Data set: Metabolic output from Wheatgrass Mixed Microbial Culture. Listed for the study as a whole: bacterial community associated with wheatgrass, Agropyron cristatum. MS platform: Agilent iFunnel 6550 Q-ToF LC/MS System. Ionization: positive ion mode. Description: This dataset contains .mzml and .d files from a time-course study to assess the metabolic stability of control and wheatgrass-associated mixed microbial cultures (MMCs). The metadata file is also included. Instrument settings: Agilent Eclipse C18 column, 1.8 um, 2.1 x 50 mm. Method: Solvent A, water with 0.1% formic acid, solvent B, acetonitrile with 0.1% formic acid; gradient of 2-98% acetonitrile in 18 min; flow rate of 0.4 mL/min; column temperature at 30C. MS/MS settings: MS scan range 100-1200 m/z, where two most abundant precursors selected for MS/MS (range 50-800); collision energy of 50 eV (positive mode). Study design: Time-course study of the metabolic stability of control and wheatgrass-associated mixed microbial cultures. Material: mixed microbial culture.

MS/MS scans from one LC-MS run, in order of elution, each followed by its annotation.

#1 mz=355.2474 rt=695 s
55.0539:100[C4H7+] 56.9646:26 57.0690:32[C4H9+] 67.0538:64[C5H7+] 69.0698:85[C5H9+] 73.0462:26 77.0371:24 79.0171:29[C5H3O+] 79.0536:41[C6H7+] 81.0691:23[C6H9+] 91.0531:25[C7H7+] 95.0845:54[C7H11+] 105.0686:40 164.8750:23
Call: Ion formula C20H35O5+; adduct and structure open.

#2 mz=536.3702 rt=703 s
60.0805:19[C3H10N+] 61.0832:4 71.0734:5 79.0169:5[C5H3O+] 86.0965:82[C5H12N+] 87.0983:5 88.0062:4 98.9831:6[H4O4P+] 104.1069:9[C5H14NO+] 124.9994:40[C2H6O4P+] 147.0641:4 166.0614:4 184.0730:100[C5H15NO4P+] 185.0759:16
Call: Lipid: LPC 19:1 (C27H54NO7P, [M+H]+). The chain is known only by its carbons and double bonds.

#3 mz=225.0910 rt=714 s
51.0228:32[C4H3+] 56.9641:7 57.0693:4 65.0384:6[C5H5+] 67.0537:3 68.9967:12[C3HO2+] 77.0384:100[C6H5+] 78.0422:5 79.0537:2 95.0485:10[C6H7O+] 103.0407:2 105.0433:13 115.0531:2 141.0694:3
Call: Ion formula C15H13O2+; adduct and structure open.

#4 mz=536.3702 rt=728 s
55.0539:16[C4H7+] 56.0488:5[C3H6N+] 60.0806:37[C3H10N+] 69.0695:10[C5H9+] 71.0730:5 73.0468:5 81.0697:5[C6H9+] 83.0853:7[C6H11+] 86.0960:100[C5H12N+] 104.1066:98[C5H14NO+] 105.1100:5 124.9994:59[C2H6O4P+] 166.0623:14[C5H13NO3P+] 184.0728:100[C5H15NO4P+]
Call: lysophosphatidylcholine; LPC 19:1; C27H54NO7P; [M+H]+.

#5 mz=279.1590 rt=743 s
57.0696:5[C4H9+] 65.0386:100[C5H5+] 66.0417:6 93.0335:44[C6H5O+] 94.0368:3 121.0288:35[C7H5O2+] 122.0319:3 149.0230:28[C8H5O3+] 150.0266:3
Call: Likely formula C16H22O4 ([M+H]+, ion C16H23O4+).
Structure candidates for C16H22O4 [M+H]+, most likely first: Dibutyl phthalate, CCCCOC(=O)c1ccccc1C(=O)OCCCC: 0.30; Diisobutyl phthalate, CC(C)COC(=O)c1ccccc1C(=O)OCC(C)C: 0.10; Octyl hydrogen phthalate, CCCCCCCCOC(=O)c1ccccc1C(=O)O: 0.08; Butyl isobutyl phthalate, CCCCOC(=O)c1ccccc1C(=O)OCC(C)C: 0.03; other: 0.49

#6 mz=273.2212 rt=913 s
55.0541:100[C4H7+] 67.0538:44[C5H7+] 69.0699:48[C5H9+] 77.0384:30[C6H5+] 79.0539:54[C6H7+] 81.0696:31[C6H9+] 91.0537:84[C7H7+] 93.0694:25[C7H9+] 97.0647:62[C6H9O+] 105.0695:36[C8H9+] 111.0799:29[C7H11O+] 117.0698:16[C9H9+] 119.0845:16[C9H11+] 131.0854:15[C10H11+]
Call: Likely formula C19H28O ([M+H]+, ion C19H29O+).

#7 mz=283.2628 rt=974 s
55.0172:5[C3H3O+] 55.0538:100[C4H7+] 56.0568:5 57.0328:6[C3H5O+] 57.0694:23[C4H9+] 67.0539:15[C5H7+] 69.0700:21[C5H9+] 77.0384:8[C6H5+] 79.0542:12[C6H7+] 81.0697:8[C6H9+] 83.0854:4[C6H11+] 91.0539:6[C7H7+] 93.0691:6[C7H9+] 95.0851:4
Call: Ion formula C18H35O2+; adduct and structure open. Likely class: Fatty Acyls.

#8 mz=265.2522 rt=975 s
55.0540:100[C4H7+] 56.9647:5 57.0689:12[C4H9+] 67.0543:16[C5H7+] 68.0571:5 69.0699:15[C5H9+] 77.0376:5[C6H5+] 79.0540:13[C6H7+] 81.0694:20[C6H9+] 91.0533:11[C7H7+] 93.0707:6[C7H9+] 95.0850:7[C7H11+] 107.0848:4[C8H11+] 196.9637:5
Call: Ion formula C18H33O+; adduct and structure open.

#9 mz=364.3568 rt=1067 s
55.0172:5[C3H3O+] 55.0538:100[C4H7+] 56.0571:4 57.0693:31[C4H9+] 67.0538:6[C5H7+] 69.0697:31[C5H9+] 71.0849:7[C5H11+] 79.0539:6[C6H7+] 81.0698:5[C6H9+] 83.0857:15[C6H11+] 86.0598:5[C4H8NO+] 93.0689:5[C7H9+] 97.1004:3 107.0850:4
Call: Ion formula C24H46NO+; adduct and structure open.
